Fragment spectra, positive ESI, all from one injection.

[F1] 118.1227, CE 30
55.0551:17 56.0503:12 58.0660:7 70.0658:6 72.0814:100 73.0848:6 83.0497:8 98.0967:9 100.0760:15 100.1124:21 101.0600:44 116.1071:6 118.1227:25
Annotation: Likely formula C6H15NO ([M+H]+, ion C6H16NO+). Likely class: Organonitrogen compounds. RT = 1.1 min.
Peak formulas, by exact mass: 118.1227: precursor | 100.1124: C6H14N+ loss of H2O | 72.0814: C4H10N+ loss of C2H6O | 70.0658: C4H8N+ loss of C2H8O | 58.0660: C3H8N+ loss of C3H8O | 56.0503: C3H6N+ loss of C3H10O | 55.0551: C4H7+ loss of C2H9NO
Chance of each structure for C6H15NO [M+H]+: 20% N,N-Diethylethanolamine, CCN(CC)CCO | 80% other

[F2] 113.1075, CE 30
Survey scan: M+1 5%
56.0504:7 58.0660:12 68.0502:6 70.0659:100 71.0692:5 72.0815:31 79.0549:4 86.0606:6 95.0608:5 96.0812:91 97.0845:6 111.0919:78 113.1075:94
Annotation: Composition C6H13N2+; not identified further. RT = 1.2 min.
Peak formulas, by exact mass: 113.1075: precursor | 96.0812: C6H10N+ loss of NH3 | 72.0815: C4H10N+ loss of C2H3N | 70.0659: C4H8N+ loss of C2H5N | 68.0502: C4H6N+ loss of C2H7N | 58.0660: C3H8N+ loss of C3H5N | 56.0504: C3H6N+ loss of C3H7N

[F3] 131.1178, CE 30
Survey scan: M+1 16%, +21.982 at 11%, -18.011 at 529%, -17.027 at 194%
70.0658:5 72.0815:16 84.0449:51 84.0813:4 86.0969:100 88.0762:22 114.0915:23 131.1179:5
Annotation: Composition C6H15N2O+; not identified further. Likely class: Carboxylic acids and derivatives. RT = 1.2 min.
Peak formulas, by exact mass: 131.1179: precursor | 114.0915: C6H12NO+ loss of NH3 | 88.0762: C4H10NO+ loss of C2H5N | 86.0969: C5H12N+ loss of CH3NO | 84.0813: C5H10N+ loss of CH5NO | 72.0815: C4H10N+ loss of C2H5NO | 70.0658: C4H8N+ loss of C2H7NO

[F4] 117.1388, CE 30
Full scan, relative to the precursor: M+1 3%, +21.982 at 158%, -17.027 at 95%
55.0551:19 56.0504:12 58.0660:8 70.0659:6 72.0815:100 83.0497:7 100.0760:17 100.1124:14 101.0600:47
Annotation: Composition C6H17N2+; not identified further. Likely class: Organonitrogen compounds. RT = 1.5 min.
Peak formulas, by exact mass: 100.1124: C6H14N+ loss of NH3 | 72.0815: C4H10N+ loss of C2H7N | 58.0660: C3H8N+ loss of C3H9N | 56.0504: C3H6N+ loss of C3H11N | 55.0551: C4H7+ loss of C2H10N2

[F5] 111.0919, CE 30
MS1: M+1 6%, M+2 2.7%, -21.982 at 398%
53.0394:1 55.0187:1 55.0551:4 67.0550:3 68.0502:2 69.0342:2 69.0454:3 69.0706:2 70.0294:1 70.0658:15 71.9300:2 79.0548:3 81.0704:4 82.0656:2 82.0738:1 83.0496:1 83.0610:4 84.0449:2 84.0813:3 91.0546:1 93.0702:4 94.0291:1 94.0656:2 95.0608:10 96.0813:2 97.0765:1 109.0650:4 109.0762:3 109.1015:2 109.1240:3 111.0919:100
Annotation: Composition C6H11N2+; not identified further. RT = 1.6 min.
Peak formulas, by exact mass: 111.0919: precursor | 97.0765: C5H9N2+ loss of CH2 | 95.0608: C5H7N2+ loss of CH4 | 94.0656: C6H8N+ loss of NH3 | 84.0813: C5H10N+ loss of HCN | 83.0610: C4H7N2+ loss of C2H4 | 82.0656: C5H8N+ loss of CH3N | 70.0658: C4H8N+ loss of C2H3N | 69.0706: C5H9+ loss of CH2N2 | 69.0454: C3H5N2+ loss of C3H6 | 68.0502: C4H6N+ loss of C2H5N | 67.0550: C5H7+ loss of CH4N2 | 55.0551: C4H7+ loss of C2H4N2 | 53.0394: C4H5+ loss of C2H6N2

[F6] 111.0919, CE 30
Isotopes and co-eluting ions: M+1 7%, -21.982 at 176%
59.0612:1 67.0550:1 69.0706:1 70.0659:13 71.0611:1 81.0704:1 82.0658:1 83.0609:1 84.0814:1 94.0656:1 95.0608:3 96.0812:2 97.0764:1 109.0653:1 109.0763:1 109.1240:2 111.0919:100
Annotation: Composition C6H11N2+; not identified further. RT = 1.2 min.
Peak formulas, by exact mass: 111.0919: precursor | 97.0764: C5H9N2+ loss of CH2 | 95.0608: C5H7N2+ loss of CH4 | 94.0656: C6H8N+ loss of NH3 | 84.0814: C5H10N+ loss of HCN | 83.0609: C4H7N2+ loss of C2H4 | 82.0658: C5H8N+ loss of CH3N | 71.0611: C3H7N2+ loss of C3H4 | 70.0659: C4H8N+ loss of C2H3N | 69.0706: C5H9+ loss of CH2N2 | 67.0550: C5H7+ loss of CH4N2 | 59.0612: C2H7N2+ loss of C4H4

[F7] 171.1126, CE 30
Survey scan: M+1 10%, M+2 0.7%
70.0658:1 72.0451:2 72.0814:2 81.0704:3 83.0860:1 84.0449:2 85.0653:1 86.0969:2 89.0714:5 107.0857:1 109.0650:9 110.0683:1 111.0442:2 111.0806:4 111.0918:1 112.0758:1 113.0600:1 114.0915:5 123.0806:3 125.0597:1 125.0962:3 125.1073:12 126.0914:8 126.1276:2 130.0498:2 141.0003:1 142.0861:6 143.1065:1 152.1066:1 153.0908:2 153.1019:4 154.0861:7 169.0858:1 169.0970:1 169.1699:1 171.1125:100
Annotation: Likely formula C8H14N2O2 ([M+H]+, ion C8H15N2O2+). RT = 1.5 min.
Peak formulas, by exact mass: 171.1125: precursor | 154.0861: C8H12NO2+ loss of NH3 | 153.1019: C8H13N2O+ loss of H2O | 142.0861: C7H12NO2+ loss of CH3N | 126.0914: C7H12NO+ loss of CH3NO | 125.1073: C7H13N2+ loss of CH2O2 | 125.0597: C7H9O2+ loss of CH6N2 | 114.0915: C6H12NO+ loss of C2H3NO | 113.0600: C6H9O2+ loss of C2H6N2 | 112.0758: C6H10NO+ loss of C2H5NO | 111.0918: C6H11N2+ loss of C2H4O2 | 111.0806: C7H11O+ loss of CH4N2O | 111.0442: C6H7O2+ loss of C2H8N2 | 109.0650: C7H9O+ loss of CH6N2O | 89.0714: C3H9N2O+ loss of C5H6O | 86.0969: C5H12N+ loss of C3H3NO2 | 85.0653: C5H9O+ loss of C3H6N2O | 84.0449: C4H6NO+ loss of C4H9NO | 83.0860: C6H11+ loss of C2H4N2O2 | 81.0704: C6H9+ loss of C2H6N2O2 | 72.0814: C4H10N+ loss of C4H5NO2 | 72.0451: C3H6NO+ loss of C5H9NO | 70.0658: C4H8N+
Chance of each structure for C8H14N2O2 [M+H]+: 9% 2-methyl-5-propan-2-yl-2,5-dihydropyrazine-3,6-diol, CC1N=C(O)C(C(C)C)N=C1O | 6% 1,5-diazecane-2,6-dione, O=C1CCCCNC(=O)CCN1 | 85% other

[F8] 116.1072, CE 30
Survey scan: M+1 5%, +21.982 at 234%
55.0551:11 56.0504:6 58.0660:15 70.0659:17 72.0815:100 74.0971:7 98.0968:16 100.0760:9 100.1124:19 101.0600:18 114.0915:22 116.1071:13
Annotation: Composition C6H14NO+; not identified further. RT = 1.3 min.
Peak formulas, by exact mass: 116.1071: precursor | 100.0760: C5H10NO+ loss of CH4 | 98.0968: C6H12N+ loss of H2O | 74.0971: C4H12N+ loss of C2H2O | 72.0815: C4H10N+ loss of C2H4O | 70.0659: C4H8N+ loss of C2H6O | 58.0660: C3H8N+ loss of C3H6O | 56.0504: C3H6N+ loss of C3H8O | 55.0551: C4H7+ loss of C2H7NO

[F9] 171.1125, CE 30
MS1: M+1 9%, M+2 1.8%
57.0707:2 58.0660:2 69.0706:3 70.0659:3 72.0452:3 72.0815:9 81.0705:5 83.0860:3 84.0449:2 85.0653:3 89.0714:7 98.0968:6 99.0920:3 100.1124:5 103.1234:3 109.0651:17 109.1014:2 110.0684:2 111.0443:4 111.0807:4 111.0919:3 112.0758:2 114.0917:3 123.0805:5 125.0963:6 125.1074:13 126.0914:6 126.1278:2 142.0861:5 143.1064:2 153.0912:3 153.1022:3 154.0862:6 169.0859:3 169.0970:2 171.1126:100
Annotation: Composition C8H15N2O2+; not identified further. RT = 1.1 min.
Peak formulas, by exact mass: 171.1126: precursor | 154.0862: C8H12NO2+ loss of NH3 | 153.1022: C8H13N2O+ loss of H2O | 142.0861: C7H12NO2+ loss of CH3N | 126.0914: C7H12NO+ loss of CH3NO | 125.1074: C7H13N2+ loss of CH2O2 | 114.0917: C6H12NO+ loss of C2H3NO | 112.0758: C6H10NO+ loss of C2H5NO | 111.0919: C6H11N2+ loss of C2H4O2 | 111.0807: C7H11O+ loss of CH4N2O | 111.0443: C6H7O2+ loss of C2H8N2 | 109.0651: C7H9O+ loss of CH6N2O | 100.1124: C6H14N+ loss of C2HNO2 | 99.0920: C5H11N2+ loss of C3H4O2 | 98.0968: C6H12N+ loss of C2H3NO2 | 89.0714: C3H9N2O+ loss of C5H6O | 85.0653: C5H9O+ loss of C3H6N2O | 84.0449: C4H6NO+ loss of C4H9NO | 83.0860: C6H11+ loss of C2H4N2O2 | 81.0705: C6H9+ loss of C2H6N2O2 | 72.0815: C4H10N+ loss of C4H5NO2 | 72.0452: C3H6NO+ loss of C5H9NO | 70.0659: C4H8N+ | 69.0706: C5H9+ | 58.0660: C3H8N+ | 57.0707: C4H9+

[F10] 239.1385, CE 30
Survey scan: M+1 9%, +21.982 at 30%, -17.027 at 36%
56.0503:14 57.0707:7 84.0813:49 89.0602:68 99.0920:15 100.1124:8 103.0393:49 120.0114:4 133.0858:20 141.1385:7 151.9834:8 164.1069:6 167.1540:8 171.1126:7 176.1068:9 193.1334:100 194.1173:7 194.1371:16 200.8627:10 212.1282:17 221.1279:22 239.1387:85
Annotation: Tentative composition C12H19N2O3+. RT = 1.1 min.
Peak formulas, by exact mass: 239.1387: precursor | 221.1279: C12H17N2O2+ loss of H2O | 212.1282: C11H18NO3+ loss of HCN | 194.1173: C11H16NO2+ loss of CH3NO | 193.1334: C11H17N2O+ loss of CH2O2 | 176.1068: C11H14NO+ loss of CH5NO2 | 171.1126: C8H15N2O2+ loss of C4H4O | 167.1540: C10H19N2+ loss of C2O3 | 164.1069: C10H14NO+ loss of C2H5NO2 | 141.1385: C8H17N2+ loss of C4H2O3 | 103.0393: C4H7O3+ | 100.1124: C6H14N+ | 99.0920: C5H11N2+ | 84.0813: C5H10N+ | 57.0707: C4H9+ | 56.0503: C3H6N+

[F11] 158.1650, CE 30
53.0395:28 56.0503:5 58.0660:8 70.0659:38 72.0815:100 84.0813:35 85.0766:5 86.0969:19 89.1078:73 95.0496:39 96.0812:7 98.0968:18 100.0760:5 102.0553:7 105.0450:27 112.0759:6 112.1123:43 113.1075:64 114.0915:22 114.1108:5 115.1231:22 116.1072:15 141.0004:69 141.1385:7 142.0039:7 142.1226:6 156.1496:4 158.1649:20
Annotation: Composition C8H20N3+; not identified further. RT = 1.1 min.
Peak formulas, by exact mass: 158.1649: precursor | 141.1385: C8H17N2+ loss of NH3 | 115.1231: C6H15N2+ loss of C2H5N | 113.1075: C6H13N2+ loss of C2H7N | 112.1123: C7H14N+ loss of CH6N2 | 98.0968: C6H12N+ loss of C2H8N2 | 89.1078: C4H13N2+ loss of C4H7N | 86.0969: C5H12N+ loss of C3H8N2 | 85.0766: C4H9N2+ loss of C4H11N | 84.0813: C5H10N+ loss of C3H10N2 | 72.0815: C4H10N+ loss of C4H10N2 | 70.0659: C4H8N+ loss of C4H12N2 | 58.0660: C3H8N+ | 56.0503: C3H6N+ | 53.0395: C4H5+

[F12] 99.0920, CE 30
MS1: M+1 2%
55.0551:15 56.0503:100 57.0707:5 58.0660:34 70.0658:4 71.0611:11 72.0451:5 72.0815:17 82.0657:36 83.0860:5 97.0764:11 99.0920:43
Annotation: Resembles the [M+H-H2O]+ spectrum of 5-aminopentanoate (NCCCCC(=O)O, m/z 100.0757); the precursor differs by +HN -O. That gives C5H11N2+. Probably O replaced by NH (such as acid to amide); the site is not known. Treat the relationship as a lead only. RT = 1.1 min.
Peak formulas, by exact mass: 99.0920: precursor | 82.0657: C5H8N+ loss of NH3 | 72.0815: C4H10N+ loss of HCN | 71.0611: C3H7N2+ loss of C2H4 | 58.0660: C3H8N+ loss of C2H3N | 57.0707: C4H9+ loss of CH2N2 | 56.0503: C3H6N+ loss of C2H5N | 55.0551: C4H7+ loss of CH4N2

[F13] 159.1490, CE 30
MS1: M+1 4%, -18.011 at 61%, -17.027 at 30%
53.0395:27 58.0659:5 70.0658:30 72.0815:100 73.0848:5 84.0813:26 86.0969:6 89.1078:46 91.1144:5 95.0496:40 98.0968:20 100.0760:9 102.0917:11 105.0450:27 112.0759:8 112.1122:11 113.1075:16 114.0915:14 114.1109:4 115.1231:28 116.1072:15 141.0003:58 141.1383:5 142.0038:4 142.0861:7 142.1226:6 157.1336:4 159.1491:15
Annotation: Likely formula C8H18N2O ([M+H]+, ion C8H19N2O+). RT = 1.3 min.
Peak formulas, by exact mass: 159.1491: precursor | 142.1226: C8H16NO+ loss of NH3 | 141.1383: C8H17N2+ loss of H2O | 116.1072: C6H14NO+ loss of C2H5N | 115.1231: C6H15N2+ loss of C2H4O | 114.0915: C6H12NO+ loss of C2H7N | 113.1075: C6H13N2+ loss of C2H6O | 112.1122: C7H14N+ loss of CH5NO | 102.0917: C5H12NO+ loss of C3H7N | 100.0760: C5H10NO+ loss of C3H9N | 98.0968: C6H12N+ loss of C2H7NO | 89.1078: C4H13N2+ loss of C4H6O | 86.0969: C5H12N+ loss of C3H7NO | 84.0813: C5H10N+ loss of C3H9NO | 72.0815: C4H10N+ loss of C4H9NO | 70.0658: C4H8N+ loss of C4H11NO | 58.0659: C3H8N+ | 53.0395: C4H5+

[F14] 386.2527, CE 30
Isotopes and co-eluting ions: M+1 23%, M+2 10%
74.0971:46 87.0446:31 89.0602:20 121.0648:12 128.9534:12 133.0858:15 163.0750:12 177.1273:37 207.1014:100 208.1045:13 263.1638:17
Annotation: Composition C20H36NO6+; not identified further. Likely class: Benzene and substituted derivatives. RT = 1.1 min.
Peak formulas, by exact mass: 207.1014: C12H15O3+ | 177.1273: C12H17O+ | 163.0750: C10H11O2+ | 133.0858: C6H13O3+ | 121.0648: C8H9O+ | 89.0602: C4H9O2+ | 87.0446: C4H7O2+

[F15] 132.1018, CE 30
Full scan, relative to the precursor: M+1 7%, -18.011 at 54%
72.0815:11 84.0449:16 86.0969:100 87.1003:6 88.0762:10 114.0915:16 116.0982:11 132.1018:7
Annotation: Likely formula C6H13NO2 ([M+H]+, ion C6H14NO2+). Likely class: Carboxylic acids and derivatives. RT = 1.6 min.
Peak formulas, by exact mass: 132.1018: precursor | 114.0915: C6H12NO+ loss of H2O | 88.0762: C4H10NO+ loss of C2H4O | 86.0969: C5H12N+ loss of CH2O2 | 84.0449: C4H6NO+ loss of C2H8O | 72.0815: C4H10N+ loss of C2H4O2
Chance of each structure for C6H13NO2 [M+H]+: 29% Leucine, CC(C)CC(N)C(=O)O | 10% Isoleucine, CCC(C)C(N)C(=O)O | 61% other

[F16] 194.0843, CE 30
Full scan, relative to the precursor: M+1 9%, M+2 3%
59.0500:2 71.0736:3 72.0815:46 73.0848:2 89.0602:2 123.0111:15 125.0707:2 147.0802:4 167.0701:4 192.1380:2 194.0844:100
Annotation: Composition C7H16NO3S+; not identified further. Likely class: Organic sulfonic acids and derivatives. RT = 1.6 min.
Peak formulas, by exact mass: 194.0844: precursor | 123.0111: C3H7O3S+ loss of C4H9N | 89.0602: C4H9O2+ | 72.0815: C4H10N+ | 59.0500: C3H7O+
Chance of each structure: 15% C=C[N+](C)(C)CCCS(=O)(=O)O as [M]+ (in silico) | 8% 3-[2-hydroxypropyl(methyl)amino]propane-1-sulfonic acid, CC(O)CN(C)CCCS(=O)(=O)O as [M+H-H2O]+ | 6% C[N+](C)(CCO)CCCS(=O)(=O)[O-] as [M+H-H2O]+ | 71% other

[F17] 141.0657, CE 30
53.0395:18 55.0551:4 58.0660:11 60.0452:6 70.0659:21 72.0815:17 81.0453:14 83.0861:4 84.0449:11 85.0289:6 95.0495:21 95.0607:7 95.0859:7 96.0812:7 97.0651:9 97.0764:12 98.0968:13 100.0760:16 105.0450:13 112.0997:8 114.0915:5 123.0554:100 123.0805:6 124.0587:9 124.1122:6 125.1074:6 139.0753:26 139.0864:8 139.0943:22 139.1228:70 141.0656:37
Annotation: Likely formula C6H8N2O2 ([M+H]+, ion C6H9N2O2+). RT = 1.4 min.
Peak formulas, by exact mass: 141.0656: precursor | 123.0554: C6H7N2O+ loss of H2O | 105.0450: C6H5N2+ loss of 2 H2O | 97.0764: C5H9N2+ loss of CO2 | 95.0607: C5H7N2+ loss of CH2O2 | 85.0289: C4H5O2+ loss of C2H4N2 | 84.0449: C4H6NO+ loss of C2H3NO | 81.0453: C4H5N2+ loss of C2H4O2 | 70.0659: C4H8N+ loss of C2HNO2 | 60.0452: C2H6NO+ loss of C4H3NO | 58.0660: C3H8N+ loss of C3HNO2 | 55.0551: C4H7+ loss of C2H2N2O2 | 53.0395: C4H5+ loss of C2H4N2O2
Chance of each structure for C6H8N2O2 [M+H]+: 19% imidazole propionate, O=C(O)CCc1c[nH]cn1 | 81% other

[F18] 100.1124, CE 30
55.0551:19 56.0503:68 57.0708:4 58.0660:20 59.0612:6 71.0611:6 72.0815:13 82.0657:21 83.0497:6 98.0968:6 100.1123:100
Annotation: Composition C6H14N+; not identified further. May be an in-source fragment. RT = 1.1 min.
Peak formulas, by exact mass: 100.1123: precursor | 72.0815: C4H10N+ loss of C2H4 | 58.0660: C3H8N+ loss of C3H6 | 57.0708: C4H9+ loss of C2H5N | 56.0503: C3H6N+ loss of C3H8 | 55.0551: C4H7+ loss of C2H7N

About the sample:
Organism or sample type: Mus musculus gut microbiota
Acquired on: Thermo Q Exactive Orbitrap
Time: 24 h
Material: culture medium of fecal microbiota
Dose: 4 g/L
Method: HILIC positive mode
Treatment: 13C-inulin
Run details: matrix: Media
Title: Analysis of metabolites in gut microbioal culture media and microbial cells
